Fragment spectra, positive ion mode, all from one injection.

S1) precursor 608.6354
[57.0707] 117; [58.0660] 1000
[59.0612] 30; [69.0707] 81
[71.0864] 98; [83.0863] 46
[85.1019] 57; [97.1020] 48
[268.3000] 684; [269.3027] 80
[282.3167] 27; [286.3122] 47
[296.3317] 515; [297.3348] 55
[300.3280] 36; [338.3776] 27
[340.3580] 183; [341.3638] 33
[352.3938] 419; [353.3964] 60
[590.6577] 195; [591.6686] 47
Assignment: The ion is C40H82NO2+. Estimated probability 0.99. Elutes at 11.8 min.
Fragment ions: 57.0707 = C4H9+; 58.0660 = C3H8N+; 69.0707 = C5H9+; 71.0864 = C5H11+; 83.0863 = C6H11+; 85.1019 = C6H13+; 97.1020 = C7H13+; 268.3000 = C18H38N+; 286.3122 = C18H40NO+; 296.3317 = C20H42N+; 340.3580 = C22H46NO+; 352.3938 = C24H50N+

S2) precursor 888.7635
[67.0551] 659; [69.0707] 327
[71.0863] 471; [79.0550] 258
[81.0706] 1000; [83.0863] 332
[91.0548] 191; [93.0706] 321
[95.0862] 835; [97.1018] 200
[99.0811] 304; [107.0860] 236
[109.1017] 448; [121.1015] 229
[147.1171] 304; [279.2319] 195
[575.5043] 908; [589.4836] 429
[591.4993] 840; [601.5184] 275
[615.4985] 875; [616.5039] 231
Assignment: Tentative composition C55H102NO7+. Elutes at 11.8 min.
Fragment ions: 67.0551 = C5H7+; 69.0707 = C5H9+; 71.0863 = C5H11+; 79.0550 = C6H7+; 81.0706 = C6H9+; 83.0863 = C6H11+; 91.0548 = C7H7+; 93.0706 = C7H9+; 95.0862 = C7H11+; 97.1018 = C7H13+; 99.0811 = C6H11O+; 107.0860 = C8H11+; 109.1017 = C8H13+; 121.1015 = C9H13+; 147.1171 = C11H15+; 279.2319 = C18H31O2+; 575.5043 = C37H67O4+; 589.4836 = C37H65O5+; 591.4993 = C37H67O5+; 601.5184 = C39H69O4+; 615.4985 = C39H67O5+

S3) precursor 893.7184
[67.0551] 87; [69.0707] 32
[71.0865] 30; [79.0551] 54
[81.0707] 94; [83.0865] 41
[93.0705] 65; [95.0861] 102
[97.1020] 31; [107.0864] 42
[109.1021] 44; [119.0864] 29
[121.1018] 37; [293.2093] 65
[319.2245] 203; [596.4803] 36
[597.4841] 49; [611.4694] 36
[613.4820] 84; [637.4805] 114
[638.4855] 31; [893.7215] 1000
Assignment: Tentative composition C55H98NaO7+. Elutes at 11.9 min.
Fragment ions: 67.0551 = C5H7+; 69.0707 = C5H9+; 71.0865 = C5H11+; 79.0551 = C6H7+; 81.0707 = C6H9+; 83.0865 = C6H11+; 93.0705 = C7H9+; 95.0861 = C7H11+; 97.1020 = C7H13+; 107.0864 = C8H11+; 109.1021 = C8H13+; 119.0864 = C9H11+; 121.1018 = C9H13+; 293.2093 = C16H30NaO3+; 319.2245 = C18H32NaO3+; 637.4805 = C39H66NaO5+; 893.7215 = precursor

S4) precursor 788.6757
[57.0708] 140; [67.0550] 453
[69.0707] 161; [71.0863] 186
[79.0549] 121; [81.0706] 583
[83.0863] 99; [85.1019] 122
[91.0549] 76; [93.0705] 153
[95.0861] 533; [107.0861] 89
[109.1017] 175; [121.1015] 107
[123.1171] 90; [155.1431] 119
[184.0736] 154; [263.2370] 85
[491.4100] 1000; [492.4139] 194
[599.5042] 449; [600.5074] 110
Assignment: [M+NH4]+ of TG 46:4, C49H86O6 (rule-based lipid annotation). Elutes at 11.9 min.
Fragment ions: 57.0708 = C4H9+; 67.0550 = C5H7+; 69.0707 = C5H9+; 71.0863 = C5H11+; 79.0549 = C6H7+; 81.0706 = C6H9+; 83.0863 = C6H11+; 85.1019 = C6H13+; 91.0549 = C7H7+; 93.0705 = C7H9+; 95.0861 = C7H11+; 107.0861 = C8H11+; 109.1017 = C8H13+; 121.1015 = C9H13+; 123.1171 = C9H15+; 155.1431 = C10H19O+; 263.2370 = C18H31O+; 491.4100 = C31H55O4+; 599.5042 = C39H67O4+ loss of C10H23NO2

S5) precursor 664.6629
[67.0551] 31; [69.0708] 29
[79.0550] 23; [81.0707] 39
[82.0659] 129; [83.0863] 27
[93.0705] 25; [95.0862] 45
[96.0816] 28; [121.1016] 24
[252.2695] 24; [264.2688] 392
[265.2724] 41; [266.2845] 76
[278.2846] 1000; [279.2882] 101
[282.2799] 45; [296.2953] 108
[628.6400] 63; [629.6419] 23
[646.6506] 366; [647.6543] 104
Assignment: [M+H]+ of Cer 43:1;O2, C43H85NO3 (rule-based lipid annotation). Sum composition; the individual chains are not resolved. Elutes at 11.9 min.
Fragment ions: 82.0659 = C5H8N+; 95.0862 = C7H11+; 264.2688 = C18H34N+; 266.2845 = C18H36N+; 278.2846 = C19H36N+; 282.2799 = C18H36NO+; 296.2953 = C19H38NO+; 628.6400 = C43H82NO+ loss of 2 H2O; 646.6506 = C43H84NO2+ loss of H2O

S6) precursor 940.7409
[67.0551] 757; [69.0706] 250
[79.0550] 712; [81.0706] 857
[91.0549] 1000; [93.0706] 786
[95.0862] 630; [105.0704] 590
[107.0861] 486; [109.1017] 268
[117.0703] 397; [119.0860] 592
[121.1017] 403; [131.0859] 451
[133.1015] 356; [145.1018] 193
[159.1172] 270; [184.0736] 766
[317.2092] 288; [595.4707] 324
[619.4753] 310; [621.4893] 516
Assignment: Level 4: C61H98NO6+. Elutes at 11.9 min.
Fragment ions: 67.0551 = C5H7+; 69.0706 = C5H9+; 79.0550 = C6H7+; 81.0706 = C6H9+; 91.0549 = C7H7+; 93.0706 = C7H9+; 95.0862 = C7H11+; 105.0704 = C8H9+; 107.0861 = C8H11+; 109.1017 = C8H13+; 117.0703 = C9H9+; 119.0860 = C9H11+; 121.1017 = C9H13+; 131.0859 = C10H11+; 133.1015 = C10H13+; 145.1018 = C11H13+; 159.1172 = C12H15+; 184.0736 = C9H12O4+•; 619.4753 = C41H63O4+; 621.4893 = C41H65O4+

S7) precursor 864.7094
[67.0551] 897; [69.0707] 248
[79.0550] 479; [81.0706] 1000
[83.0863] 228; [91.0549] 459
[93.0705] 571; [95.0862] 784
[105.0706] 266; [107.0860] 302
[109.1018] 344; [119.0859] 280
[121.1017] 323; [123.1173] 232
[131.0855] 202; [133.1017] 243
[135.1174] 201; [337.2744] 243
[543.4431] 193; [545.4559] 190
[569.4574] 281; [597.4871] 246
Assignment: Lipid: TG 52:8 (C55H90O6, [M+NH4]+). Sum composition; the individual chains are not resolved. Elutes at 11.9 min.
Fragment ions: 67.0551 = C5H7+; 69.0707 = C5H9+; 79.0550 = C6H7+; 81.0706 = C6H9+; 83.0863 = C6H11+; 91.0549 = C7H7+; 93.0705 = C7H9+; 95.0862 = C7H11+; 105.0706 = C8H9+; 107.0860 = C8H11+; 109.1018 = C8H13+; 119.0859 = C9H11+; 121.1017 = C9H13+; 123.1173 = C9H15+; 131.0855 = C10H11+; 133.1017 = C10H13+; 135.1174 = C10H15+; 337.2744 = C21H37O3+; 543.4431 = C35H59O4+; 545.4559 = C35H61O4+; 569.4574 = C37H61O4+; 597.4871 = C39H65O4+

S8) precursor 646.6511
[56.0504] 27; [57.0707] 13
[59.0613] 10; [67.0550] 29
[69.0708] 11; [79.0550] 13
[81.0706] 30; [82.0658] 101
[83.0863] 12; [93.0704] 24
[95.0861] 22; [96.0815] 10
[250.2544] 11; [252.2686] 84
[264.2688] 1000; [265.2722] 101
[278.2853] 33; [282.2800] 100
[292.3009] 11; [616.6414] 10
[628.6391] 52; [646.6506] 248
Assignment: Head-group and chain ions give ceramide: Cer 18:1;O2/25:0, C43H85NO3, [M+H-H2O]+. Elutes at 12.0 min.
Fragment ions: 82.0658 = C5H8N+; 252.2686 = C17H34N+; 264.2688 = C18H34N+; 282.2800 = C18H36NO+; 628.6391 = C43H82NO+ loss of H2O; 646.6506 = precursor

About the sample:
Species: Homo sapiens
Preparation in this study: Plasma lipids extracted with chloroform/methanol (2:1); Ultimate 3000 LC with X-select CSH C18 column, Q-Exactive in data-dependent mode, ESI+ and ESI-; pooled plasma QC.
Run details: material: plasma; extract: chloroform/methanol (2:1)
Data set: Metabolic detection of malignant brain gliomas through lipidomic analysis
Tags: Malignant brain gliomas, Lipidomics
Accession: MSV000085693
